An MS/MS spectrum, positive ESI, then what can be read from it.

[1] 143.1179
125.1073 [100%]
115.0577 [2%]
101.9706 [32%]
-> Composition C7H15N2O+; not identified further. Confidence 0.98. RT = 24.1 min Collision energy 35.
Candidates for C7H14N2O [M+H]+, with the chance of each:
- [O-][N+]12CCCC1CNCC2, p=15%
- none of these, p=85%

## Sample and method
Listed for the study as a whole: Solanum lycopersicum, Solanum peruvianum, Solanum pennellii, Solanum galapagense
Instrument: LTQ-FT (Thermo Fisher Scientific)
Run details: cultivar: Micro-Tom; tissue: fruit; organism: Solanum lycopersicum
Dataset: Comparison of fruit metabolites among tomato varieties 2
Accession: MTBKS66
